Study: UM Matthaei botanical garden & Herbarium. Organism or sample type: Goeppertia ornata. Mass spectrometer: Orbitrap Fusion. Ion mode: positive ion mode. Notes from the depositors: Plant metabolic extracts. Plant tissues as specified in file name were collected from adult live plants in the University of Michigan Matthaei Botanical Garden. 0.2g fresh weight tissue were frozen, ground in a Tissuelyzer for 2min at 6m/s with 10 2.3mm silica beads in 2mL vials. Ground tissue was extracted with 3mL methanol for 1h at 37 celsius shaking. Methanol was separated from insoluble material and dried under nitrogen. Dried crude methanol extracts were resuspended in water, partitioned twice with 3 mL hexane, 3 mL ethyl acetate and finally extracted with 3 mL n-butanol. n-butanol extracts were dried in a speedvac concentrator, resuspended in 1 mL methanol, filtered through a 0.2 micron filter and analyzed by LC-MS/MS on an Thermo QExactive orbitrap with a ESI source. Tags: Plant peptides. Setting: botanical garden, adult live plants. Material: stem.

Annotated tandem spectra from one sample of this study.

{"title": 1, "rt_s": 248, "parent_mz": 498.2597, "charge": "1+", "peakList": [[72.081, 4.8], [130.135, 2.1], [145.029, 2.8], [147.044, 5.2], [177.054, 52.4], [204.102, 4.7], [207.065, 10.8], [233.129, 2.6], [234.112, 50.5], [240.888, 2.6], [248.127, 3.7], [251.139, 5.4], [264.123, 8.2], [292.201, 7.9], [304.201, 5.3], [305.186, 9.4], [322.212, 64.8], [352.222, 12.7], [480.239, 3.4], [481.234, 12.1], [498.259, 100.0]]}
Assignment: [M+H]+ of C27H35N3O6: Di-feruloyl-spermidine, COc1cc(C=CC(=O)NCCCCNCCCNC(=O)C=Cc2ccc(O)c(OC)c2)ccc1O, or an isomer much like it. Likely class: Phenols. Estimated probability 0.95.
Annotated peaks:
- 498.259 C27H36N3O6+ (precursor)
- 481.234 C27H33N2O6+ loss of NH3
- 352.222 C18H30N3O4+ loss of C9H6O2
- 322.212 C17H28N3O3+ loss of C10H8O3
- 305.186 C17H25N2O3+ loss of C10H11NO3
- 304.201 C17H26N3O2+ loss of C10H10O4
- 292.201 C16H26N3O2+
- 264.123 C14H18NO4+
- 251.139 C13H19N2O3+
- 248.127 C14H18NO3+
- 234.112 C13H16NO3+
- 207.065 C11H11O4+
- 204.102 C12H14NO2+
- 177.054 C10H9O3+
- 147.044 C9H7O2+
- 145.029 C9H5O2+
- 72.081 C4H10N+
Candidates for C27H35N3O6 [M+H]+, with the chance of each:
- Di-feruloyl-spermidine, COc1cc(C=CC(=O)NCCCCNCCCNC(=O)C=Cc2ccc(O)c(OC)c2)ccc1O 41%
- COc1cc(C=CC(=O)NCCCN(CCCCN)C(=O)C=Cc2ccc(O)c(OC)c2)ccc1O 14%
- COc1cc(C=CC(=O)NCCCCN(CCCN)C(=O)C=Cc2ccc(O)c(OC)c2)ccc1O 10%
- other 35%

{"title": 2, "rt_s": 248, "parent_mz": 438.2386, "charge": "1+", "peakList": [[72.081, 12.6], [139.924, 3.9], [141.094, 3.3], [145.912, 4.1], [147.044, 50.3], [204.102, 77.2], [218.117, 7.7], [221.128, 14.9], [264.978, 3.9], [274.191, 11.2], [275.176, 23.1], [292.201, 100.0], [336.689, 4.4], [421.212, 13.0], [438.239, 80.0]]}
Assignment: The ion is C25H32N3O4+. Estimated probability 1.00.
Annotated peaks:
- 438.239 C25H32N3O4+ (precursor)
- 421.212 C25H29N2O4+ loss of NH3
- 292.201 C16H26N3O2+ loss of C9H6O2
- 275.176 C16H23N2O2+ loss of C9H9NO2
- 274.191 C16H24N3O+ loss of C9H8O3
- 221.128 C12H17N2O2+
- 218.117 C13H16NO2+
- 204.102 C12H14NO2+
- 147.044 C9H7O2+
- 72.081 C4H10N+

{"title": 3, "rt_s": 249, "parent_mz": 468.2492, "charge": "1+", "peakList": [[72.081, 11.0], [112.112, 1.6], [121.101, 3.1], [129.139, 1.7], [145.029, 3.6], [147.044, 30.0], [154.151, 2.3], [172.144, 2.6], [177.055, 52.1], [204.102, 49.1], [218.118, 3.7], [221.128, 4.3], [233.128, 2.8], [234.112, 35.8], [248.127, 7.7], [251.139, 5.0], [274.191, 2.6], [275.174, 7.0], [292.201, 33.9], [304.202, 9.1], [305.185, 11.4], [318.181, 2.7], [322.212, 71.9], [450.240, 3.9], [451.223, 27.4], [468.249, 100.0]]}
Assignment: The ion is C26H34N3O5+. Estimated probability 1.00.
Annotated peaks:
- 468.249 C26H34N3O5+ (precursor)
- 451.223 C26H31N2O5+ loss of NH3
- 450.240 C26H32N3O4+ loss of H2O
- 322.212 C17H28N3O3+ loss of C9H6O2
- 305.185 C17H25N2O3+ loss of C9H9NO2
- 304.202 C17H26N3O2+ loss of C9H8O3
- 292.201 C16H26N3O2+ loss of C10H8O3
- 251.139 C13H19N2O3+
- 248.127 C14H18NO3+
- 234.112 C13H16NO3+
- 221.128 C12H17N2O2+
- 218.118 C13H16NO2+
- 204.102 C12H14NO2+
- 177.055 C10H9O3+
- 147.044 C9H7O2+
- 145.029 C9H5O2+
- 121.101 C9H13+
- 72.081 C4H10N+

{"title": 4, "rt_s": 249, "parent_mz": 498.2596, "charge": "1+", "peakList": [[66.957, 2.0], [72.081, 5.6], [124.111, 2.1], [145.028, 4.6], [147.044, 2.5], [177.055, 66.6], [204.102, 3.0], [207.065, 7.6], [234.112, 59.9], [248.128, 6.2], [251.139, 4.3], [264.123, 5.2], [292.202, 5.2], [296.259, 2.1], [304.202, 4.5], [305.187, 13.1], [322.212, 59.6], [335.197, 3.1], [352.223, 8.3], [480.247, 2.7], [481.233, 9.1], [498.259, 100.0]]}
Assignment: The ion is C27H36N3O6+. Estimated probability 1.00.
Annotated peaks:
- 498.259 C27H36N3O6+ (precursor)
- 481.233 C27H33N2O6+ loss of NH3
- 352.223 C18H30N3O4+ loss of C9H6O2
- 335.197 C18H27N2O4+ loss of C9H9NO2
- 322.212 C17H28N3O3+ loss of C10H8O3
- 305.187 C17H25N2O3+ loss of C10H11NO3
- 304.202 C17H26N3O2+ loss of C10H10O4
- 292.202 C16H26N3O2+
- 264.123 C14H18NO4+
- 251.139 C13H19N2O3+
- 248.128 C14H18NO3+
- 234.112 C13H16NO3+
- 207.065 C11H11O4+
- 204.102 C12H14NO2+
- 177.055 C10H9O3+
- 145.028 C9H5O2+
- 72.081 C4H10N+

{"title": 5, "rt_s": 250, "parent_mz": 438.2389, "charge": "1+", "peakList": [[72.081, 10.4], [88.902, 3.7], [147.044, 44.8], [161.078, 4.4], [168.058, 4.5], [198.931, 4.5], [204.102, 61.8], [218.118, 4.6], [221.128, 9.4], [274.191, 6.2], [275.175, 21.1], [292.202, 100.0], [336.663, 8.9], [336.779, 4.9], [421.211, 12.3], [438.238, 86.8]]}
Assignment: The ion is C25H32N3O4+. Estimated probability 1.00.
Annotated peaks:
- 438.238 C25H32N3O4+ (precursor)
- 421.211 C25H29N2O4+ loss of NH3
- 292.202 C16H26N3O2+ loss of C9H6O2
- 275.175 C16H23N2O2+ loss of C9H9NO2
- 274.191 C16H24N3O+ loss of C9H8O3
- 221.128 C12H17N2O2+
- 218.118 C13H16NO2+
- 204.102 C12H14NO2+
- 147.044 C9H7O2+
- 72.081 C4H10N+

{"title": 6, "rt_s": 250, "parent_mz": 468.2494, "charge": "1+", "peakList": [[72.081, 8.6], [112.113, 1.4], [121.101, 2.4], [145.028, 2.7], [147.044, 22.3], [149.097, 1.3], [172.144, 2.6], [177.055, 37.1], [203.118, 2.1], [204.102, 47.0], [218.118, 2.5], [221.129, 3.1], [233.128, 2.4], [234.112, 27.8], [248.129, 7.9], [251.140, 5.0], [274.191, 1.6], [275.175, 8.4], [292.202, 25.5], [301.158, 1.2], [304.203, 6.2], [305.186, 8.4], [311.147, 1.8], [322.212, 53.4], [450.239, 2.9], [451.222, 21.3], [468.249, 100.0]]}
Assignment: The ion is C26H34N3O5+. Estimated probability 1.00.
Annotated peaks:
- 468.249 C26H34N3O5+ (precursor)
- 451.222 C26H31N2O5+ loss of NH3
- 450.239 C26H32N3O4+ loss of H2O
- 322.212 C17H28N3O3+ loss of C9H6O2
- 305.186 C17H25N2O3+ loss of C9H9NO2
- 304.203 C17H26N3O2+ loss of C9H8O3
- 292.202 C16H26N3O2+ loss of C10H8O3
- 275.175 C16H23N2O2+ loss of C10H11NO3
- 251.140 C13H19N2O3+
- 248.129 C14H18NO3+
- 234.112 C13H16NO3+
- 233.128 C13H17N2O2+
- 221.129 C12H17N2O2+
- 218.118 C13H16NO2+
- 204.102 C12H14NO2+
- 177.055 C10H9O3+
- 172.144 C8H18N3O+
- 147.044 C9H7O2+
- 145.028 C9H5O2+
- 121.101 C9H13+
- 72.081 C4H10N+

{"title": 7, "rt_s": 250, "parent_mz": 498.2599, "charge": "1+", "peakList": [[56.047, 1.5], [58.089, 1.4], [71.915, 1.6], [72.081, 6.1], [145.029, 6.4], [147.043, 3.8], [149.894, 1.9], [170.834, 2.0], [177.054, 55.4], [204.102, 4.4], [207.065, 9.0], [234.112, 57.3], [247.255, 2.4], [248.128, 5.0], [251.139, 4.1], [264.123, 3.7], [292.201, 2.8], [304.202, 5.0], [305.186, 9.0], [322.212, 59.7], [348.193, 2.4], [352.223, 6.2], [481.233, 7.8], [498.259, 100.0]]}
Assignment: [M+H]+ of C27H35N3O6: Di-feruloyl-spermidine, COc1cc(C=CC(=O)NCCCCNCCCNC(=O)C=Cc2ccc(O)c(OC)c2)ccc1O, or an isomer much like it. Likely class: Phenols. Estimated probability 0.97.
Annotated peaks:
- 498.259 C27H36N3O6+ (precursor)
- 481.233 C27H33N2O6+ loss of NH3
- 352.223 C18H30N3O4+ loss of C9H6O2
- 348.193 C18H26N3O4+ loss of C9H10O2
- 322.212 C17H28N3O3+ loss of C10H8O3
- 305.186 C17H25N2O3+ loss of C10H11NO3
- 304.202 C17H26N3O2+ loss of C10H10O4
- 292.201 C16H26N3O2+
- 264.123 C14H18NO4+
- 251.139 C13H19N2O3+
- 248.128 C14H18NO3+
- 234.112 C13H16NO3+
- 207.065 C11H11O4+
- 204.102 C12H14NO2+
- 177.054 C10H9O3+
- 147.043 C9H7O2+
- 145.029 C9H5O2+
- 72.081 C4H10N+
Candidates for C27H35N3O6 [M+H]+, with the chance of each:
- Di-feruloyl-spermidine, COc1cc(C=CC(=O)NCCCCNCCCNC(=O)C=Cc2ccc(O)c(OC)c2)ccc1O 41%
- COc1cc(C=CC(=O)NCCCN(CCCCN)C(=O)C=Cc2ccc(O)c(OC)c2)ccc1O 14%
- COc1cc(C=CC(=O)NCCCCN(CCCN)C(=O)C=Cc2ccc(O)c(OC)c2)ccc1O 10%
- other 35%

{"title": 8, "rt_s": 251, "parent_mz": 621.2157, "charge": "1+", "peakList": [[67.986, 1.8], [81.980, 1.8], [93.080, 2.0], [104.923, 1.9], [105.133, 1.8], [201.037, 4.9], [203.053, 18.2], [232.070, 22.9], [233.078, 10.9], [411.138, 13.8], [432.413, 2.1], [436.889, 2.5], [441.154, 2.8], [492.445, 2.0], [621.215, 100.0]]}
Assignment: C28H38NaO14+; most likely C28H38O14 as [M+Na]+. No structure assigned. Estimated probability 0.97.
Annotated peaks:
- 621.215 C28H38NaO14+ (precursor)
- 441.154 C22H26NaO8+ loss of C6H12O6
- 233.078 C11H14NaO4+
- 232.070 C11H13NaO4+•
- 203.053 C6H12NaO6+
- 201.037 C6H10NaO6+
Candidates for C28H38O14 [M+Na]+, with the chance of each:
- COc1cc(C(OC2OC(CO)C(O)C(O)C2O)C(CO)Oc2c(OC)cc(C=CCO)cc2OC)cc(OC)c1O 49%
- COc1cc(C(O)C(COC2OC(CO)C(O)C(O)C2O)Oc2c(OC)cc(CC=CO)cc2OC)cc(OC)c1O 10%
- COc1cc(C(O)C(COC2C(O)OC(CO)C(O)C2O)Oc2c(OC)cc(C=CCO)cc2OC)cc(OC)c1O 4%
- other 37%

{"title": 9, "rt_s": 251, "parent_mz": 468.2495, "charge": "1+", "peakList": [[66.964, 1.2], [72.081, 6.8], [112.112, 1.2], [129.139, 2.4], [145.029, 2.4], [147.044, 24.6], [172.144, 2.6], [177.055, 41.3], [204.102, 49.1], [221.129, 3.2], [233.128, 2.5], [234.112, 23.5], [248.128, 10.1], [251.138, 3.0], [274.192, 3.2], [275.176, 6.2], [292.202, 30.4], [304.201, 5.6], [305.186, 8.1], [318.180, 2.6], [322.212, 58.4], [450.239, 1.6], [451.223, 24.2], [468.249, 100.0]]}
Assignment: The ion is C26H34N3O5+. Estimated probability 1.00.
Annotated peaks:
- 468.249 C26H34N3O5+ (precursor)
- 451.223 C26H31N2O5+ loss of NH3
- 322.212 C17H28N3O3+ loss of C9H6O2
- 318.180 C17H24N3O3+ loss of C9H10O2
- 305.186 C17H25N2O3+ loss of C9H9NO2
- 304.201 C17H26N3O2+ loss of C9H8O3
- 292.202 C16H26N3O2+ loss of C10H8O3
- 275.176 C16H23N2O2+ loss of C10H11NO3
- 274.192 C16H24N3O+ loss of C10H10O4
- 251.138 C13H19N2O3+
- 248.128 C14H18NO3+
- 234.112 C13H16NO3+
- 233.128 C13H17N2O2+
- 221.129 C12H17N2O2+
- 204.102 C12H14NO2+
- 177.055 C10H9O3+
- 172.144 C8H18N3O+
- 147.044 C9H7O2+
- 145.029 C9H5O2+
- 129.139 C7H17N2+
- 72.081 C4H10N+

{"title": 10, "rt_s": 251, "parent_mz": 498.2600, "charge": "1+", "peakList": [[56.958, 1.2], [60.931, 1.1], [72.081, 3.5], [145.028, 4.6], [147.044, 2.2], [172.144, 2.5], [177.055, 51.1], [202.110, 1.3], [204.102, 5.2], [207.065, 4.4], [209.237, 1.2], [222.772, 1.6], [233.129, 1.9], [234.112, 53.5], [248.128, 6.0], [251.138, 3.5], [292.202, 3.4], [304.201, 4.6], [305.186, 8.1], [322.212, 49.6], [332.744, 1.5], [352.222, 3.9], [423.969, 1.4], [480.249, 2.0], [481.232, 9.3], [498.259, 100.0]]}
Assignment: The ion is C27H36N3O6+. Likely class: Phenols. Estimated probability 1.00.
Annotated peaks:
- 498.259 C27H36N3O6+ (precursor)
- 481.232 C27H33N2O6+ loss of NH3
- 352.222 C18H30N3O4+ loss of C9H6O2
- 322.212 C17H28N3O3+ loss of C10H8O3
- 305.186 C17H25N2O3+ loss of C10H11NO3
- 304.201 C17H26N3O2+ loss of C10H10O4
- 292.202 C16H26N3O2+
- 251.138 C13H19N2O3+
- 248.128 C14H18NO3+
- 234.112 C13H16NO3+
- 207.065 C11H11O4+
- 204.102 C12H14NO2+
- 177.055 C10H9O3+
- 172.144 C8H18N3O+
- 147.044 C9H7O2+
- 145.028 C9H5O2+
- 72.081 C4H10N+

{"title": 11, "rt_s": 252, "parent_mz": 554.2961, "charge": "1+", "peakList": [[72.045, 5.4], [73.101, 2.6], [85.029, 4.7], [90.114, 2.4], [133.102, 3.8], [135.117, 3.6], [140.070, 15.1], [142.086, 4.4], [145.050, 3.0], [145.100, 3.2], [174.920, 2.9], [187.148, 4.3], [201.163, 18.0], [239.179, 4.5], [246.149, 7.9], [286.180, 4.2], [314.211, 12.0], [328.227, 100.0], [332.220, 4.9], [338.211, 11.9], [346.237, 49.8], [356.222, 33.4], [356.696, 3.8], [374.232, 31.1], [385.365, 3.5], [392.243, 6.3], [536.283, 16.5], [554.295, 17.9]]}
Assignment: The ion is C28H44NO10+. Estimated probability 0.96.
Annotated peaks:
- 554.295 C28H44NO10+ (precursor)
- 536.283 C28H42NO9+ loss of H2O
- 392.243 C22H34NO5+ loss of C6H10O5
- 374.232 C22H32NO4+ loss of C6H12O6
- 356.222 C22H30NO3+ loss of C6H14O7
- 346.237 C21H32NO3+
- 328.227 C21H30NO2+
- 314.211 C20H28NO2+
- 286.180 C18H24NO2+
- 246.149 C15H20NO2+
- 239.179 C18H23+
- 201.163 C15H21+
- 187.148 C14H19+
- 142.086 C7H12NO2+
- 140.070 C7H10NO2+
- 85.029 C4H5O2+
- 72.045 C3H6NO+

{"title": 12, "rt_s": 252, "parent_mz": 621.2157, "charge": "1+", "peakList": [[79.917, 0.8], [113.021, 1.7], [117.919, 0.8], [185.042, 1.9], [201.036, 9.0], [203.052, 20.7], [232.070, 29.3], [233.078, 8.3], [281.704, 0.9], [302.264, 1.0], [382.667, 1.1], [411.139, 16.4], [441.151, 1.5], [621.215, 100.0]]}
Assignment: C28H38NaO14+; most likely C28H38O14 as [M+Na]+. No structure assigned. Estimated probability 1.00.
Annotated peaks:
- 621.215 C28H38NaO14+ (precursor)
- 441.151 C22H26NaO8+ loss of C6H12O6
- 233.078 C11H14NaO4+
- 232.070 C11H13NaO4+•
- 203.052 C6H12NaO6+
- 201.036 C6H10NaO6+
- 185.042 C6H10NaO5+
- 113.021 C3H6NaO3+
Candidates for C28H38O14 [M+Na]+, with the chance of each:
- COc1cc(C(OC2OC(CO)C(O)C(O)C2O)C(CO)Oc2c(OC)cc(C=CCO)cc2OC)cc(OC)c1O 49%
- COc1cc(C(O)C(COC2OC(CO)C(O)C(O)C2O)Oc2c(OC)cc(CC=CO)cc2OC)cc(OC)c1O 10%
- COc1cc(C(O)C(COC2C(O)OC(CO)C(O)C2O)Oc2c(OC)cc(C=CCO)cc2OC)cc(OC)c1O 4%
- other 37%

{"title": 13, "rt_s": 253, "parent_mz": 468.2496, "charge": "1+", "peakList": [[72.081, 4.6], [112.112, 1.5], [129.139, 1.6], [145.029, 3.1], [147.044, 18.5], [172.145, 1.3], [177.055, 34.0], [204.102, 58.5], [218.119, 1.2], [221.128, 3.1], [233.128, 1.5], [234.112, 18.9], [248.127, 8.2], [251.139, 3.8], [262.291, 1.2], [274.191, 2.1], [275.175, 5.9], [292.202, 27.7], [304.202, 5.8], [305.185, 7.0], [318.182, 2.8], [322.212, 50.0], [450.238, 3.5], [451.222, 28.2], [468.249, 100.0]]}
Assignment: The ion is C26H34N3O5+. Estimated probability 1.00.
Annotated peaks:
- 468.249 C26H34N3O5+ (precursor)
- 451.222 C26H31N2O5+ loss of NH3
- 450.238 C26H32N3O4+ loss of H2O
- 322.212 C17H28N3O3+ loss of C9H6O2
- 318.182 C17H24N3O3+ loss of C9H10O2
- 305.185 C17H25N2O3+ loss of C9H9NO2
- 304.202 C17H26N3O2+ loss of C9H8O3
- 292.202 C16H26N3O2+ loss of C10H8O3
- 275.175 C16H23N2O2+ loss of C10H11NO3
- 251.139 C13H19N2O3+
- 248.127 C14H18NO3+
- 234.112 C13H16NO3+
- 221.128 C12H17N2O2+
- 204.102 C12H14NO2+
- 177.055 C10H9O3+
- 147.044 C9H7O2+
- 145.029 C9H5O2+
- 72.081 C4H10N+

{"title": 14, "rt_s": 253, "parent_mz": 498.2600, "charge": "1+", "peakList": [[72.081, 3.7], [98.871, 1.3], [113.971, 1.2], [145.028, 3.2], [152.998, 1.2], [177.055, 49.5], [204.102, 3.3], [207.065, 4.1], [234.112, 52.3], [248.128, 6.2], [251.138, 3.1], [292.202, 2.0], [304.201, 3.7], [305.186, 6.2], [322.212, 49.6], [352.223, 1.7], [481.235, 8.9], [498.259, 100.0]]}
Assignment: The ion is C27H36N3O6+. Likely class: Phenols. Estimated probability 1.00.
Annotated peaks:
- 498.259 C27H36N3O6+ (precursor)
- 481.235 C27H33N2O6+ loss of NH3
- 322.212 C17H28N3O3+ loss of C10H8O3
- 305.186 C17H25N2O3+ loss of C10H11NO3
- 304.201 C17H26N3O2+ loss of C10H10O4
- 248.128 C14H18NO3+
- 234.112 C13H16NO3+
- 207.065 C11H11O4+
- 204.102 C12H14NO2+
- 177.055 C10H9O3+
- 145.028 C9H5O2+
- 72.081 C4H10N+

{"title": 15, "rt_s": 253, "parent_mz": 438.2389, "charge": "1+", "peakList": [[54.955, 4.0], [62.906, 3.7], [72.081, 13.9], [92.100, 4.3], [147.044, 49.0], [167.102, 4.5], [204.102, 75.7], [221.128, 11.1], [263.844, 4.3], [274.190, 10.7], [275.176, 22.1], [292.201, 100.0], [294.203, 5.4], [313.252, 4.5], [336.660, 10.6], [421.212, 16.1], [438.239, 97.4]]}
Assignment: The ion is C25H32N3O4+. Estimated probability 1.00.
Annotated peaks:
- 438.239 C25H32N3O4+ (precursor)
- 421.212 C25H29N2O4+ loss of NH3
- 292.201 C16H26N3O2+ loss of C9H6O2
- 275.176 C16H23N2O2+ loss of C9H9NO2
- 221.128 C12H17N2O2+
- 204.102 C12H14NO2+
- 167.102 C5H15N2O4+
- 147.044 C9H7O2+
- 72.081 C4H10N+

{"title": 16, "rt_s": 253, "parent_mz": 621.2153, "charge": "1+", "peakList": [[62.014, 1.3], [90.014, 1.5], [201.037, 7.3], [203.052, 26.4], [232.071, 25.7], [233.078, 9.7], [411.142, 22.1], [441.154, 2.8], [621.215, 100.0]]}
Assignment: C28H38NaO14+; most likely C28H38O14 as [M+Na]+. No structure assigned. Estimated probability 1.00.
Annotated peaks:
- 621.215 C28H38NaO14+ (precursor)
- 441.154 C22H26NaO8+ loss of C6H12O6
- 411.142 C21H24NaO7+
- 233.078 C11H14NaO4+
- 232.071 C11H13NaO4+•
- 203.052 C6H12NaO6+
- 201.037 C6H10NaO6+
Candidates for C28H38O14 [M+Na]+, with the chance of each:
- COc1cc(C(OC2OC(CO)C(O)C(O)C2O)C(CO)Oc2c(OC)cc(C=CCO)cc2OC)cc(OC)c1O 49%
- COc1cc(C(O)C(COC2OC(CO)C(O)C(O)C2O)Oc2c(OC)cc(CC=CO)cc2OC)cc(OC)c1O 10%
- COc1cc(C(O)C(COC2C(O)OC(CO)C(O)C2O)Oc2c(OC)cc(C=CCO)cc2OC)cc(OC)c1O 4%
- other 37%

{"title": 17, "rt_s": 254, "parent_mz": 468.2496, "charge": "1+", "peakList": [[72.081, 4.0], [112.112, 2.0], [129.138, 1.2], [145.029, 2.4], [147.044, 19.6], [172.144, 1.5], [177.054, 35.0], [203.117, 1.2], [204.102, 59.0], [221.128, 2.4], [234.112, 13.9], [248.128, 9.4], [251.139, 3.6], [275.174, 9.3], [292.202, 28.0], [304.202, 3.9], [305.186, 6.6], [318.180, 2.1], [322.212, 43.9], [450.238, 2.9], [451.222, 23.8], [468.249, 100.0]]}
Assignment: The ion is C26H34N3O5+. Estimated probability 1.00.
Annotated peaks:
- 468.249 C26H34N3O5+ (precursor)
- 451.222 C26H31N2O5+ loss of NH3
- 450.238 C26H32N3O4+ loss of H2O
- 322.212 C17H28N3O3+ loss of C9H6O2
- 305.186 C17H25N2O3+ loss of C9H9NO2
- 304.202 C17H26N3O2+ loss of C9H8O3
- 292.202 C16H26N3O2+ loss of C10H8O3
- 275.174 C16H23N2O2+ loss of C10H11NO3
- 251.139 C13H19N2O3+
- 248.128 C14H18NO3+
- 234.112 C13H16NO3+
- 221.128 C12H17N2O2+
- 204.102 C12H14NO2+
- 177.054 C10H9O3+
- 147.044 C9H7O2+
- 145.029 C9H5O2+
- 72.081 C4H10N+

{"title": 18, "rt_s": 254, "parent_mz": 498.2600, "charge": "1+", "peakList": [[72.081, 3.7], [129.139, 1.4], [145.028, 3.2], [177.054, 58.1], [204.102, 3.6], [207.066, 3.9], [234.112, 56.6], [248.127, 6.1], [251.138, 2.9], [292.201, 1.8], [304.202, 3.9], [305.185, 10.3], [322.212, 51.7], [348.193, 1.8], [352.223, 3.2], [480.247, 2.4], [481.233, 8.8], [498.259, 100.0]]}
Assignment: The ion is C27H36N3O6+. Likely class: Phenols. Estimated probability 1.00.
Annotated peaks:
- 498.259 C27H36N3O6+ (precursor)
- 481.233 C27H33N2O6+ loss of NH3
- 480.247 C27H34N3O5+ loss of H2O
- 352.223 C18H30N3O4+ loss of C9H6O2
- 322.212 C17H28N3O3+ loss of C10H8O3
- 305.185 C17H25N2O3+ loss of C10H11NO3
- 304.202 C17H26N3O2+ loss of C10H10O4
- 251.138 C13H19N2O3+
- 248.127 C14H18NO3+
- 234.112 C13H16NO3+
- 207.066 C11H11O4+
- 204.102 C12H14NO2+
- 177.054 C10H9O3+
- 145.028 C9H5O2+
- 72.081 C4H10N+
